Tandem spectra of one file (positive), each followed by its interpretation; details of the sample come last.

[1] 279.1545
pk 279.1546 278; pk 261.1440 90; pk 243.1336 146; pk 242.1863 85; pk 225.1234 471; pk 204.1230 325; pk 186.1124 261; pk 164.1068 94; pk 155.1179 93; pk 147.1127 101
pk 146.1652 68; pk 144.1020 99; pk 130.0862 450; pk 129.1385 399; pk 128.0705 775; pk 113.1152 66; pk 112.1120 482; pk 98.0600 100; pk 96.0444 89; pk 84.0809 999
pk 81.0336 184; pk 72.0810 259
C11H23N2O6+; most likely C11H22N2O6 as [M+H]+. No structure assigned. Class: Carboxylic acids and derivatives. tR 0.2 min.
Assigned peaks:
  72.0810 C4H10N+
  81.0336 C5H5O+
  84.0809 C5H10N+
  96.0444 C5H6NO+
  98.0600 C5H8NO+
  112.1120 C7H14N+
  128.0705 C6H10NO2+
  129.1385 C7H17N2+
  130.0862 C6H12NO2+
  144.1020 C7H14NO2+
  147.1127 C6H15N2O2+
  155.1179 C8H15N2O+
  164.1068 C10H14NO+
  186.1124 C9H16NO3+ loss of C2H7NO3
  204.1230 C9H18NO4+ loss of C2H5NO2
  225.1234 C11H17N2O3+ loss of 3 H2O
  243.1336 C11H19N2O4+ loss of 2 H2O
  261.1440 C11H21N2O5+ loss of H2O
  279.1546 C11H23N2O6+ precursor
Possible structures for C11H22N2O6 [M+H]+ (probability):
  NC(CCCCNCC(=O)C(O)C(O)CO)C(=O)O (0.48)
  NC(CCCCNCC1(O)OCC(O)C1O)C(=O)O (0.08)
  something else (0.44)

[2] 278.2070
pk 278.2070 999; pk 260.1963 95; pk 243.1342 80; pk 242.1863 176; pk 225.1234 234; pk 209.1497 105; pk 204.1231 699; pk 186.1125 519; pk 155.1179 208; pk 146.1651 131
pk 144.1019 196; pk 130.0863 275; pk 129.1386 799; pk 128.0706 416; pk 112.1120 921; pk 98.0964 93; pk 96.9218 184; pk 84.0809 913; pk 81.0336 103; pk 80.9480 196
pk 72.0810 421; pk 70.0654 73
C12H28N3O4+; most likely C12H27N3O4 as [M+H]+. No structure assigned. tR 0.3 min.
Assigned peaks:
  70.0654 C4H8N+
  72.0810 C4H10N+
  81.0336 C5H5O+
  84.0809 C5H10N+
  98.0964 C6H12N+
  112.1120 C7H14N+
  128.0706 C6H10NO2+
  129.1386 C7H17N2+
  130.0863 C6H12NO2+
  144.1019 C7H14NO2+
  146.1651 C7H20N3+
  186.1125 C9H16NO3+ loss of C3H12N2O
  204.1231 C9H18NO4+ loss of C3H10N2
  209.1497 C8H21N2O4+ loss of C4H7N
  242.1863 C12H24N3O2+ loss of 2 H2O
  260.1963 C12H26N3O3+ loss of H2O
  278.2070 C12H28N3O4+ precursor

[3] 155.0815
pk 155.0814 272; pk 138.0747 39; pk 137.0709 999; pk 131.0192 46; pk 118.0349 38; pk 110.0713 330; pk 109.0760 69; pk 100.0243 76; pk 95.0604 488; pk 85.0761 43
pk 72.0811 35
C7H11N2O2+; most likely C7H10N2O2 as [M+H]+. No structure assigned. tR 0.3 min.
Assigned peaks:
  85.0761 C4H9N2+ loss of C3H2O2
  95.0604 C5H7N2+ loss of C2H4O2
  109.0760 C6H9N2+ loss of CH2O2
  137.0709 C7H9N2O+ loss of H2O
  155.0814 C7H11N2O2+ precursor
Possible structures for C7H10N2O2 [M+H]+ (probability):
  3-(1-methylimidazol-4-yl)propanoic acid, Cn1cnc(CCC(=O)O)c1 (0.10)
  something else (0.90)

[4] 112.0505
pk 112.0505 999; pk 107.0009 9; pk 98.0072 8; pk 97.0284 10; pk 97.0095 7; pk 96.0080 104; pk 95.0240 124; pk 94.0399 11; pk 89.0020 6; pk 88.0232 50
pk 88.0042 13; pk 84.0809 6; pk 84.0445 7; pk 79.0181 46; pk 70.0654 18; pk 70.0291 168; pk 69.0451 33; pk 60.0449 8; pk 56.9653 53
C4H6N3O+; most likely C4H5N3O as [M+H]+. No structure assigned. tR 0.3 min.
Assigned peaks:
  69.0451 C3H5N2+ loss of HNCO
  70.0291 C3H4NO+ loss of CH2N2
  94.0399 C4H4N3+ loss of H2O
  95.0240 C4H3N2O+ loss of NH3
  112.0505 C4H6N3O+ precursor
Possible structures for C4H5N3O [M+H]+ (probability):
  Cytosine, N=c1ccnc(O)[nH]1 (0.38)
  Isocytosine, Nc1nc(=O)cc[nH]1 (0.17)
  1,3-dihydro-1,3,5-triazepin-2-one, O=C1NC=CN=CN1 (0.06)
  something else (0.39)

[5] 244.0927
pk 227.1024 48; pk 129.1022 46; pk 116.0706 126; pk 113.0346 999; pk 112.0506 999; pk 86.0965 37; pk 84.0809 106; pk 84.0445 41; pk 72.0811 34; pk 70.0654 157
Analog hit: Ribavirin | NC(=O)c1ncn(C2OC(CO)C(O)C2O)n1 | [M+H]+ | delta -0.9952 | +CH -N. Likely C9H13N3O5, observed as [M+H]+. The scaffold is a hypothesis. tR 0.3 min.
Assigned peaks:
  112.0506 C4H6N3O+
  113.0346 C4H5N2O2+

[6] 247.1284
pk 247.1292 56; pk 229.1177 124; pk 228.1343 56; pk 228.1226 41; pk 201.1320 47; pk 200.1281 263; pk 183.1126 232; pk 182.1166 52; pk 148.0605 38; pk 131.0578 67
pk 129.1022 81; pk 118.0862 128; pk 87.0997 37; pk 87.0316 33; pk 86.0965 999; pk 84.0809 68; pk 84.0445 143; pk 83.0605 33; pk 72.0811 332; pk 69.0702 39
C10H19N2O5+; most likely C10H18N2O5 as [M+H]+. No structure assigned. Class: Carboxylic acids and derivatives. tR 0.4 min.
Assigned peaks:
  72.0811 C4H10N+
  84.0445 C4H6NO+
  84.0809 C5H10N+
  86.0965 C5H12N+
  118.0862 C5H12NO2+
  129.1022 C6H13N2O+
  183.1126 C9H15N2O2+ loss of CH2O2 + H2O
  229.1177 C10H17N2O4+ loss of H2O
  247.1292 C10H19N2O5+ precursor
Possible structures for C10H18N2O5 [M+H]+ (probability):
  H-glu-val-oh, CC(C)C(NC(=O)C(N)CCC(=O)O)C(=O)O (0.49)
  gamma-glutamylvaline, CC(C)C(NC(=O)CCC(N)C(=O)O)C(=O)O (0.09)
  something else (0.42)

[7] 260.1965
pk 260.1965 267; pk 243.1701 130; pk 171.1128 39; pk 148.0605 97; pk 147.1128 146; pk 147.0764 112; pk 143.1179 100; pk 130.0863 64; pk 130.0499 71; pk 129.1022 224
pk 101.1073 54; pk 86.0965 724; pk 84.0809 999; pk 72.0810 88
C12H26N3O3+; most likely C12H25N3O3 as [M+H]+. No structure assigned. Class: Carboxylic acids and derivatives. tR 0.4 min.
Assigned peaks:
  72.0810 C4H10N+
  84.0809 C5H10N+
  86.0965 C5H12N+
  101.1073 C5H13N2+
  129.1022 C6H13N2O+
  130.0499 C5H8NO3+
  130.0863 C6H12NO2+
  143.1179 C7H15N2O+
  147.0764 C5H11N2O3+
  147.1128 C6H15N2O2+
  243.1701 C12H23N2O3+ loss of NH3
  260.1965 C12H26N3O3+ precursor
Possible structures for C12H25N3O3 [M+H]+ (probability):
  isoleucyl-lysine, CCC(C)C(N)C(=O)NC(CCCCN)C(=O)O (0.17)
  leucyllysine, CC(C)CC(N)C(=O)NC(CCCCN)C(=O)O (0.10)
  H-Lys-Leu-OH, CC(C)CC(NC(=O)C(N)CCCCN)C(=O)O (0.04)
  Lysyl-Isoleucine, CCC(C)C(NC(=O)C(N)CCCCN)C(=O)O (0.04)
  something else (0.65)

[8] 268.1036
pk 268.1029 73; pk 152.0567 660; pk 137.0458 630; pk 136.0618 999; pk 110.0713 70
C10H14N5O4+; most likely C10H13N5O4 as [M+H]+. No structure assigned. Class: Purine nucleosides. tR 0.4 min.
Assigned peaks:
  110.0713 C5H8N3+
  136.0618 C5H6N5+
  137.0458 C5H5N4O+
  152.0567 C5H6N5O+
  268.1029 C10H14N5O4+ precursor
Possible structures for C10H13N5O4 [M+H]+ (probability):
  2'-Deoxyguanosine, N=c1nc(O)c2ncn(C3CC(O)C(CO)O3)c2[nH]1 (0.14)
  something else (0.86)

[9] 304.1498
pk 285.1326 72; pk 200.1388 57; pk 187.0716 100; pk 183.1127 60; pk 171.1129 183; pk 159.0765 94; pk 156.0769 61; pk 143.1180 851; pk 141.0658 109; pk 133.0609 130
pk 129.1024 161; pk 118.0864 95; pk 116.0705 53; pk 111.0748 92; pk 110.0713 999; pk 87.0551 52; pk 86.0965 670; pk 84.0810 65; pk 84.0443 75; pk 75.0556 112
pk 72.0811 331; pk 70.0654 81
C12H22N3O6+; most likely C12H21N3O6 as [M+H]+. No structure assigned. tR 0.4 min.
Assigned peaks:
  70.0654 C4H8N+
  72.0811 C4H10N+
  75.0556 C2H7N2O+
  84.0443 C4H6NO+
  84.0810 C5H10N+
  86.0965 C5H12N+
  87.0551 C3H7N2O+
  110.0713 C5H8N3+
  116.0705 C5H10NO2+
  118.0864 C5H12NO2+
  129.1024 C6H13N2O+
  133.0609 C4H9N2O3+
  141.0658 C6H9N2O2+
  143.1180 C7H15N2O+
  156.0769 C6H10N3O2+
  159.0765 C6H11N2O3+
  171.1129 C8H15N2O2+
  183.1127 C9H15N2O2+
  187.0716 C7H11N2O4+
  200.1388 C9H18N3O2+
Possible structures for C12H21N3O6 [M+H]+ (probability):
  Gly-Ile-Asp, CCC(C)C(NC(=O)CN)C(=O)NC(CC(=O)O)C(=O)O (0.09)
  Gly-Leu-Asp, CC(C)CC(NC(=O)CN)C(=O)NC(CC(=O)O)C(=O)O (0.04)
  something else (0.87)

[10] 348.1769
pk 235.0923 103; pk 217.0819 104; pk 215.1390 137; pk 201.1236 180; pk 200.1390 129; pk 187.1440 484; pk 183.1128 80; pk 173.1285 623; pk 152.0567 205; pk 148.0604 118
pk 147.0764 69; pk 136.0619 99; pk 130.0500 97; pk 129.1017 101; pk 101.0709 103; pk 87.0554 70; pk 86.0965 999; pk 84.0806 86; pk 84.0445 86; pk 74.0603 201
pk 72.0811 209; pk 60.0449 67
C14H26N3O7+; most likely C14H25N3O7 as [M+H]+. No structure assigned. tR 0.4 min.
Assigned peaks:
  60.0449 C2H6NO+
  72.0811 C4H10N+
  74.0603 C3H8NO+
  84.0445 C4H6NO+
  84.0806 C5H10N+
  86.0965 C5H12N+
  87.0554 C3H7N2O+
  101.0709 C4H9N2O+
  129.1017 C6H13N2O+
  130.0500 C5H8NO3+
  147.0764 C5H11N2O3+
  148.0604 C5H10NO4+
  173.1285 C8H17N2O2+
  183.1128 C9H15N2O2+
  187.1440 C9H19N2O2+
  200.1390 C9H18N3O2+
  201.1236 C9H17N2O3+
  215.1390 C10H19N2O3+
  217.0819 C8H13N2O5+
  235.0923 C8H15N2O6+
Possible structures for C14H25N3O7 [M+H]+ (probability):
  Leu-Ser-Glu, CC(C)CC(N)C(=O)NC(CO)C(=O)NC(CCC(=O)O)C(=O)O (0.14)
  something else (0.86)

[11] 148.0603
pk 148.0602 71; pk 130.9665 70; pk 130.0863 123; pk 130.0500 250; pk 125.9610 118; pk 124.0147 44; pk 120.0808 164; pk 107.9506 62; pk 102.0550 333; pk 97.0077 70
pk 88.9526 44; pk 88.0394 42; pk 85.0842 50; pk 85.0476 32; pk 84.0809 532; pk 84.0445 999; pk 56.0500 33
C5H9NO4, seen as [M+H]+; assigned to glutamic acid, NC(CCC(=O)O)C(=O)O. Class: Carboxylic acids and derivatives. tR 0.4 min.
Assigned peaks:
  84.0445 C4H6NO+ loss of CH2O2 + H2O
  88.0394 C3H6NO2+ loss of C2H4O2
  102.0550 C4H8NO2+ loss of CH2O2
  130.0500 C5H8NO3+ loss of H2O
  148.0602 C5H10NO4+ precursor
Possible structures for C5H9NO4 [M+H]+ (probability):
  glutamic acid, NC(CCC(=O)O)C(=O)O (0.95)
  something else (0.05)

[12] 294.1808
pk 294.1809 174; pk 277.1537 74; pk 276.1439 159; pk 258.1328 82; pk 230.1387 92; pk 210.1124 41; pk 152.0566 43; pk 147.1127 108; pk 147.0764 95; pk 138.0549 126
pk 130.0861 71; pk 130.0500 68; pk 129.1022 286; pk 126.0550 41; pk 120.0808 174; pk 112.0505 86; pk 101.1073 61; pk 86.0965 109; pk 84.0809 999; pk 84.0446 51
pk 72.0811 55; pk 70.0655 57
Composition C15H24N3O3+; not identified further. Class: Carboxylic acids and derivatives. tR 0.5 min.
Assigned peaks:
  70.0655 C4H8N+
  72.0811 C4H10N+
  84.0446 C4H6NO+
  84.0809 C5H10N+
  86.0965 C5H12N+
  101.1073 C5H13N2+
  112.0505 C4H6N3O+
  120.0808 C8H10N+
  126.0550 C6H8NO2+
  129.1022 C6H13N2O+
  130.0500 C5H8NO3+
  130.0861 C6H12NO2+
  138.0549 C7H8NO2+
  147.0764 C5H11N2O3+
  147.1127 C6H15N2O2+
  210.1124 C11H16NO3+ loss of C4H8N2
  277.1537 C15H21N2O3+ loss of NH3
  294.1809 C15H24N3O3+ precursor

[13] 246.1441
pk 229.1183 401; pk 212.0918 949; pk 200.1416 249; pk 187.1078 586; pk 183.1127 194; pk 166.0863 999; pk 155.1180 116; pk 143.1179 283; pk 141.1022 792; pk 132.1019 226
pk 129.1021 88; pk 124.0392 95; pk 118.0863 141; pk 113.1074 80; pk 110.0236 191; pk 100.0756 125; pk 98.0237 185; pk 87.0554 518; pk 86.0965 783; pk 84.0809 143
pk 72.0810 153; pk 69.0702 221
C10H20N3O4+; most likely C10H19N3O4 as [M+H]+. No structure assigned. tR 0.5 min.
Assigned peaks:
  69.0702 C5H9+
  72.0810 C4H10N+
  84.0809 C5H10N+
  86.0965 C5H12N+
  87.0554 C3H7N2O+
  98.0237 C4H4NO2+
  100.0756 C5H10NO+
  110.0236 C5H4NO2+
  113.1074 C6H13N2+
  118.0863 C5H12NO2+
  124.0392 C6H6NO2+
  129.1021 C6H13N2O+
  132.1019 C6H14NO2+
  141.1022 C7H13N2O+
  143.1179 C7H15N2O+
  155.1180 C8H15N2O+ loss of C2H5NO3
  166.0863 C9H12NO2+ loss of CH8N2O2
  183.1127 C9H15N2O2+ loss of CH5NO2
  187.1078 C8H15N2O3+ loss of C2H5NO
  229.1183 C10H17N2O4+ loss of NH3
Possible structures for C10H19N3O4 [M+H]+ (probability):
  Asparaginyl-Isoleucine, CCC(C)C(NC(=O)C(N)CC(N)=O)C(=O)O (0.18)
  Asn-Leu, CC(C)CC(NC(=O)C(N)CC(N)=O)C(=O)O (0.04)
  something else (0.78)

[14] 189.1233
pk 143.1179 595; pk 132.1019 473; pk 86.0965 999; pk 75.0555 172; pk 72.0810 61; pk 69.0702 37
C8H17N2O3+; most likely C8H16N2O3 as [M+H]+. No structure assigned. Class: Carboxylic acids and derivatives. tR 0.5 min.
Assigned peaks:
  72.0810 C4H10N+
  75.0555 C2H7N2O+
  86.0965 C5H12N+
  132.1019 C6H14NO2+ loss of C2H3NO
  143.1179 C7H15N2O+ loss of CH2O2
Possible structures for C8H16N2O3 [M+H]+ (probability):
  Gly-Ile, CCC(C)C(NC(=O)CN)C(=O)O (0.15)
  Gly-Leu, CC(C)CC(NC(=O)CN)C(=O)O (0.12)
  something else (0.73)

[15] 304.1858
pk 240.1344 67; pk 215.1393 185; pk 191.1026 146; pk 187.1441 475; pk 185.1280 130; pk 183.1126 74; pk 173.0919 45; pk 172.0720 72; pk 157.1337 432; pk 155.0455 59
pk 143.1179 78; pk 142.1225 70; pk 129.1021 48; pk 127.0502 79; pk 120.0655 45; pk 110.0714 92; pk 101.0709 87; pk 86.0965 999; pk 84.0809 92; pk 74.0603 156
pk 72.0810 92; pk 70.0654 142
C13H26N3O5+; most likely C13H25N3O5 as [M+H]+. No structure assigned. Class: Polypeptides. tR 0.5 min.
Assigned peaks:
  70.0654 C4H8N+
  72.0810 C4H10N+
  74.0603 C3H8NO+
  84.0809 C5H10N+
  86.0965 C5H12N+
  101.0709 C4H9N2O+
  110.0714 C5H8N3+
  120.0655 C4H10NO3+
  127.0502 C5H7N2O2+
  129.1021 C6H13N2O+
  142.1225 C8H16NO+
  143.1179 C7H15N2O+
  155.0455 C6H7N2O3+
  157.1337 C8H17N2O+
  172.0720 C6H10N3O3+
  173.0919 C7H13N2O3+
  183.1126 C9H15N2O2+
  185.1280 C9H17N2O2+
  187.1441 C9H19N2O2+
  191.1026 C7H15N2O4+
  215.1393 C10H19N2O3+ loss of C3H7NO2
  240.1344 C11H18N3O3+ loss of C2H8O2
Possible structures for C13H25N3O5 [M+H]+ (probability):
  Ile-Ala-Thr, CCC(C)C(N)C(=O)NC(C)C(=O)NC(C(=O)O)C(C)O (0.24)
  Leu-Ala-Thr, CC(C)CC(N)C(=O)NC(C)C(=O)NC(C(=O)O)C(C)O (0.06)
  something else (0.70)

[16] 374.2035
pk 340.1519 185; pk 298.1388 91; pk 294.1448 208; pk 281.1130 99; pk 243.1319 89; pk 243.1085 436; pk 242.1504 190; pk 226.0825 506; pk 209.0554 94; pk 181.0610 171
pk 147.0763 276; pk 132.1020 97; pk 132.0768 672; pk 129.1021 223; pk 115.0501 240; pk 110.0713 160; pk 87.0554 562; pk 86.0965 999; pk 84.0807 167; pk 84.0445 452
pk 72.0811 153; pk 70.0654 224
C15H28N5O6+; most likely C15H27N5O6 as [M+H]+. No structure assigned. tR 0.6 min.
Assigned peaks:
  70.0654 C4H8N+
  72.0811 C4H10N+
  84.0445 C4H6NO+
  84.0807 C5H10N+
  86.0965 C5H12N+
  87.0554 C3H7N2O+
  110.0713 C5H8N3+
  115.0501 C4H7N2O2+
  129.1021 C6H13N2O+
  132.0768 C4H10N3O2+
  132.1020 C6H14NO2+
  147.0763 C5H11N2O3+
  181.0610 C8H9N2O3+
  226.0825 C9H12N3O4+
  242.1504 C11H20N3O3+
  243.1085 C9H15N4O4+
  281.1130 C13H17N2O5+ loss of C2H11N3O
  294.1448 C14H20N3O4+ loss of CH8N2O2
  298.1388 C13H20N3O5+ loss of C2H8N2O
Possible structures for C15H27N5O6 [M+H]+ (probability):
  Asn-Gln-Ile, CCC(C)C(NC(=O)C(CCC(N)=O)NC(=O)C(N)CC(N)=O)C(=O)O (0.09)
  Asn-Gln-Leu, CC(C)CC(NC(=O)C(CCC(N)=O)NC(=O)C(N)CC(N)=O)C(=O)O (0.07)
  something else (0.84)

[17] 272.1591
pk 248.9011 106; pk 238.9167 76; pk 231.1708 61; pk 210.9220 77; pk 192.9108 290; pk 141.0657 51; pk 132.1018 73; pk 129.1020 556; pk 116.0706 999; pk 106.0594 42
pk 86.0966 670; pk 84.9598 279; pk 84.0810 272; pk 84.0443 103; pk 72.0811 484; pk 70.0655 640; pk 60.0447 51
C12H22N3O4+; most likely C12H21N3O4 as [M+H]+. No structure assigned. tR 0.6 min.
Assigned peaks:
  60.0447 C2H6NO+
  70.0655 C4H8N+
  72.0811 C4H10N+
  84.0443 C4H6NO+
  84.0810 C5H10N+
  86.0966 C5H12N+
  116.0706 C5H10NO2+
  129.1020 C6H13N2O+
  132.1018 C6H14NO2+
  141.0657 C6H9N2O2+
Possible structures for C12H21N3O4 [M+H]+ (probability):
  Val-Gly-Pro, CC(C)C(N)C(=O)NCC(=O)N1CCCC1C(=O)O (0.08)
  Gly-Val-Pro, CC(C)C(NC(=O)CN)C(=O)N1CCCC1C(=O)O (0.08)
  something else (0.84)

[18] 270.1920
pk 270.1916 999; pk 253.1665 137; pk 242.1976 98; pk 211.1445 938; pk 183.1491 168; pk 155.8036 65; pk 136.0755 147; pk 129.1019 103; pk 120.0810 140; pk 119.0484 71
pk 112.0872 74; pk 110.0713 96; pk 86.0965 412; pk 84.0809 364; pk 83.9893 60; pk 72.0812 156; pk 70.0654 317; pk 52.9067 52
C12H24N5O2+; most likely C12H23N5O2 as [M+H]+. No structure assigned. Class: Carboxylic acids and derivatives. tR 0.7 min.
Assigned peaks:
  70.0654 C4H8N+
  72.0812 C4H10N+
  84.0809 C5H10N+
  86.0965 C5H12N+
  110.0713 C5H8N3+
  112.0872 C5H10N3+
  119.0484 C8H7O+
  120.0810 C8H10N+
  129.1019 C6H13N2O+
  136.0755 C8H10NO+
  183.1491 C10H19N2O+ loss of C2H5N3O
  211.1445 C11H19N2O2+ loss of CH5N3
  242.1976 C11H24N5O+ loss of CO
  253.1665 C12H21N4O2+ loss of NH3
  270.1916 C12H24N5O2+ precursor
Possible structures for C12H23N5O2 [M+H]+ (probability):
  cyclo(L-Leu-Arg), CC(C)CC1NC(=O)C(CCCNC(=N)N)NC1=O (0.19)
  CCC(C)C1NC(=O)C(CCCNC(=N)N)NC1=O (in silico) (0.07)
  something else (0.74)

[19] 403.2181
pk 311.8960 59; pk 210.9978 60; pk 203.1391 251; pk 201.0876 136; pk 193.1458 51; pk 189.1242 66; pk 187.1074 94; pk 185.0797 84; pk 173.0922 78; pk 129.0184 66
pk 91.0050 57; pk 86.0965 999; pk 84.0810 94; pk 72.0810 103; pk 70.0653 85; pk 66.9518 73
C17H31N4O7+; most likely C17H30N4O7 as [M+H]+. No structure assigned. tR 0.8 min.
Assigned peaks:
  70.0653 C4H8N+
  72.0810 C4H10N+
  84.0810 C5H10N+
  86.0965 C5H12N+
  129.0184 C5H5O4+
  173.0922 C7H13N2O3+
  187.1074 C8H15N2O3+
  189.1242 C8H17N2O3+
  201.0876 C8H13N2O4+
  203.1391 C9H19N2O3+

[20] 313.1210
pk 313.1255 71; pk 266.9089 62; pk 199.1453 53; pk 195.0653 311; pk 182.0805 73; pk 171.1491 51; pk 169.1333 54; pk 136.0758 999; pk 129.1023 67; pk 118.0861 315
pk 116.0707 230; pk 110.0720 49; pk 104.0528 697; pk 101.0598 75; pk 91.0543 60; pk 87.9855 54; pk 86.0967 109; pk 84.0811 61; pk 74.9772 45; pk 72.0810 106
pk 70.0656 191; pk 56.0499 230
C14H21N2O4S+; most likely C14H20N2O4S as [M+H]+. No structure assigned. tR 0.8 min.
Assigned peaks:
  56.0499 C3H6N+
  70.0656 C4H8N+
  72.0810 C4H10N+
  84.0811 C5H10N+
  86.0967 C5H12N+
  87.9855 C2H2NOS+
  91.0543 C7H7+
  101.0598 C5H9O2+
  104.0528 C4H10NS+
  116.0707 C5H10NO2+
  118.0861 C5H12NO2+
  129.1023 C6H13N2O+
  136.0758 C8H10NO+
  169.1333 C9H17N2O+
  182.0805 C9H12NO3+
  195.0653 C10H11O4+
Possible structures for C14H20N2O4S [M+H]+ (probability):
  Tyr-Met, CSCCC(NC(=O)C(N)Cc1ccc(O)cc1)C(=O)O (0.09)
  Methionyl-tyrosine, CSCCC(N)C(=O)NC(Cc1ccc(O)cc1)C(=O)O (0.09)
  something else (0.82)

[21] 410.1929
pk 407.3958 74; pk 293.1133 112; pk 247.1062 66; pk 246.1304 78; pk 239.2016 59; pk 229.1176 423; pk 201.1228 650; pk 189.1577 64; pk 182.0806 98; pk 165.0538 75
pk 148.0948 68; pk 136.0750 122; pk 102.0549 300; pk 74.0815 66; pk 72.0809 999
C19H28N3O7+; most likely C19H27N3O7 as [M+H]+. No structure assigned. Class: Polypeptides. tR 1.2 min.
Assigned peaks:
  72.0809 C4H10N+
  102.0549 C4H8NO2+
  136.0750 C8H10NO+
  165.0538 C9H9O3+
  182.0806 C9H12NO3+
  201.1228 C9H17N2O3+
  229.1176 C10H17N2O4+
  293.1133 C14H17N2O5+
Possible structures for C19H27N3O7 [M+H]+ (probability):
  Val-Glu-Tyr, CC(C)C(N)C(=O)NC(CCC(=O)O)C(=O)NC(Cc1ccc(O)cc1)C(=O)O (0.44)
  Glu-Val-Tyr, CC(C)C(NC(=O)C(N)CCC(=O)O)C(=O)NC(Cc1ccc(O)cc1)C(=O)O (0.05)
  something else (0.51)

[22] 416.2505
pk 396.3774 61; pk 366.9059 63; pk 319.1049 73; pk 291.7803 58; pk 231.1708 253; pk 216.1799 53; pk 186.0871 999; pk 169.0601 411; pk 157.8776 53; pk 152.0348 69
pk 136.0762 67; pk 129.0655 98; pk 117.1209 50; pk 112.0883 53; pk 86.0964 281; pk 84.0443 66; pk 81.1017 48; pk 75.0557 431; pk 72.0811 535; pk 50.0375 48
C18H34N5O6+; most likely C18H33N5O6 as [M+H]+. No structure assigned. tR 1.9 min.
Assigned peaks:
  72.0811 C4H10N+
  75.0557 C2H7N2O+
  84.0443 C4H6NO+
  86.0964 C5H12N+
  129.0655 C5H9N2O2+
  136.0762 C8H10NO+
  152.0348 C7H6NO3+
  169.0601 C7H9N2O3+
  186.0871 C7H12N3O3+
  231.1708 C11H23N2O3+

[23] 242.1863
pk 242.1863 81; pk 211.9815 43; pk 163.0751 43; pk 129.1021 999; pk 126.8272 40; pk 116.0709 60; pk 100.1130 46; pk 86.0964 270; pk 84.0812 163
Composition C12H24N3O2+; not identified further. Class: Carboxylic acids and derivatives. tR 2.0 min.
Assigned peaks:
  84.0812 C5H10N+
  86.0964 C5H12N+
  100.1130 C6H14N+
  116.0709 C5H10NO2+
  129.1021 C6H13N2O+
  242.1863 C12H24N3O2+ precursor
Possible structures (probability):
  isoleucyl-lysine, CCC(C)C(N)C(=O)NC(CCCCN)C(=O)O as [M+H-H2O]+ (0.09)
  3-(4-aminobutyl)-6-(2-methylpropyl)piperazine-2,5-dione, CC(C)CC1NC(=O)C(CCCCN)NC1=O as [M+H]+ (0.08)
  something else (0.83)

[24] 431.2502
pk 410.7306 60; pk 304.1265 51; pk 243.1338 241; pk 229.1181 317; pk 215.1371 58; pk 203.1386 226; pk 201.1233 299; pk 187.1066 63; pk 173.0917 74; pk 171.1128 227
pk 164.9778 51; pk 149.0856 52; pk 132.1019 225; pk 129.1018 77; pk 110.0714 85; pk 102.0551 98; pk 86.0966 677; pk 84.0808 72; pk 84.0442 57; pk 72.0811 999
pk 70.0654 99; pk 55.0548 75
C19H35N4O7+; most likely C19H34N4O7 as [M+H]+. No structure assigned. tR 2.2 min.
Assigned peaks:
  55.0548 C4H7+
  70.0654 C4H8N+
  72.0811 C4H10N+
  84.0442 C4H6NO+
  84.0808 C5H10N+
  86.0966 C5H12N+
  102.0551 C4H8NO2+
  110.0714 C5H8N3+
  129.1018 C6H13N2O+
  132.1019 C6H14NO2+
  164.9778 C2HN2O7+
  171.1128 C8H15N2O2+
  173.0917 C7H13N2O3+
  201.1233 C9H17N2O3+
  203.1386 C9H19N2O3+
  229.1181 C10H17N2O4+
  243.1338 C11H19N2O4+

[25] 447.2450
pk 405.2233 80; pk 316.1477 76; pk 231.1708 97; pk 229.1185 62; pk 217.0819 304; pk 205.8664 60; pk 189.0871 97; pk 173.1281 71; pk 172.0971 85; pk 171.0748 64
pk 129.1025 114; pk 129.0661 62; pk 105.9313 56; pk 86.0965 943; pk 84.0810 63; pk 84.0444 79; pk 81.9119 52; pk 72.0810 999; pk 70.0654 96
C19H35N4O8+; most likely C19H34N4O8 as [M+H]+. No structure assigned. tR 2.3 min.
Assigned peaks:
  70.0654 C4H8N+
  72.0810 C4H10N+
  84.0444 C4H6NO+
  84.0810 C5H10N+
  86.0965 C5H12N+
  129.0661 C5H9N2O2+
  129.1025 C6H13N2O+
  172.0971 C8H14NO3+
  173.1281 C8H17N2O2+
  189.0871 C7H13N2O4+
  217.0819 C8H13N2O5+
  229.1185 C10H17N2O4+
  231.1708 C11H23N2O3+
  405.2233 C18H33N2O8+ loss of CH2N2

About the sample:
Sample origin: Rattus norvegicus
Acquired on: maXis
Preparation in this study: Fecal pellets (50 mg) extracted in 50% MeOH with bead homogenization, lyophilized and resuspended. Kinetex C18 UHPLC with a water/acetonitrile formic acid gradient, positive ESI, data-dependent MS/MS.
Material: feces
Method: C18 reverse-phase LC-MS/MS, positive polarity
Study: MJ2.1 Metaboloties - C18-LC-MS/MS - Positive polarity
Tags: MJ2.1 metabolites
